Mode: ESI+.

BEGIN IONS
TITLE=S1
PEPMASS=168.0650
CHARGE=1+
168.0653 396 C8H10NO3+ (precursor)
150.0545 999 C8H8NO2+
122.0596 42 C7H8NO+
110.0597 22
94.0653 33
END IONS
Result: Ion C8H10NO3+, likely [M+H]+ of C8H9NO3; structure open. Likely class: Pyridines and derivatives. tR 3.2 min. Collision energy 35.
Possible structures for C8H9NO3 [M+H]+ (probability): Pyridoxal, Cc1ncc(CO)c(C=O)c1O (0.15) | other (0.85)

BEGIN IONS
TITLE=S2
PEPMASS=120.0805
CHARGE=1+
120.0807 999 C8H10N+ (precursor)
118.0652 8
103.0543 208 C8H7+
102.0550 9
95.0494 6
93.0701 52 C7H9+
91.0544 19 C7H7+ benzyl/tropylium
74.0605 46
END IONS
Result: Level 2: Phenylethanolamine | C8H11NO | [M+H-H2O]+ | c1cccc(C(O)CN)c1. tR 4.2 min. Collision energy 35.

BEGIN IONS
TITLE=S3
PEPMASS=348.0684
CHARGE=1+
136.0614 999 C5H6N5+
136.0190 24
98.9842 27
97.0286 59 C5H5O2+
56.9709 21
END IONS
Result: adenosine 5'-monophosphate, Nc1ncnc2c1ncn2C1OC(COP(=O)(O)O)C(O)C1O or a close isomer (C10H14N5O7P, [M+H]+). tR 9.6 min. Collision energy 35.
Possible structures for C10H14N5O7P [M+H]+ (probability): adenosine 5'-monophosphate, Nc1ncnc2c1ncn2C1OC(COP(=O)(O)O)C(O)C1O (0.39) | 2'-Adenylic acid, Nc1ncnc2c1ncn2C1OC(CO)C(O)C1OP(=O)(O)O (0.05) | 3'-AMP, Nc1ncnc2c1ncn2C1OC(CO)C(OP(=O)(O)O)C1O (0.04) | 7-(5-O-phosphono-ribofuranosyl)-7H-purin-2-amine, N=c1nc2ncn(C3OC(COP(=O)(O)O)C(O)C3O)c2c[nH]1 (0.03) | other (0.49)

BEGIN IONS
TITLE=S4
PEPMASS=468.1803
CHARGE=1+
147.1123 902 C6H15N2O2+
130.0860 999 C6H12NO2+
129.1020 50 C6H13N2O+
84.0811 371 C5H10N+
END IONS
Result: C17H30N3O12+ fits the precursor and fragments; [M+H]+ of C17H29N3O12. Structure not assigned. tR 12.5 min. Collision energy 35.

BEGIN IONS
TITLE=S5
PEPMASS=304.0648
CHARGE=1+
240.0508 76 C10H10NO6+
222.0394 109 C10H8NO5+
212.0547 943 C9H10NO5+
198.0403 27
194.0442 999 C9H8NO4+
184.0604 99 C8H10NO4+
180.1558 22
180.0295 34
176.0335 111 C9H6NO3+
174.0391 177 C6H8NO5+
166.0493 318 C8H8NO3+
156.0289 74 C6H6NO4+
152.0346 58 C7H6NO3+
138.0187 79 C6H4NO3+
130.0502 84 C5H8NO3+
129.0184 66 C5H5O4+
111.1170 51
102.0551 115 C4H8NO2+
85.0287 114 C4H5O2+
84.0447 409 C4H6NO+
83.9047 22
69.0706 38
56.0501 41 C3H6N+
END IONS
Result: The ion is C11H14NO9+. Likely class: Carboxylic acids and derivatives. tR 12.6 min. Collision energy 35.

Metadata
Organism: Mus musculus
Mass spectrometer: Thermo Q Exactive Orbitrap
Material: fetal brain
Genotype: wild type dam
Treatment: 13C-glucose infusion of dam for 3 hours
Health: normal pregnancy (euglycemic)
Time: embryonic day 15
Data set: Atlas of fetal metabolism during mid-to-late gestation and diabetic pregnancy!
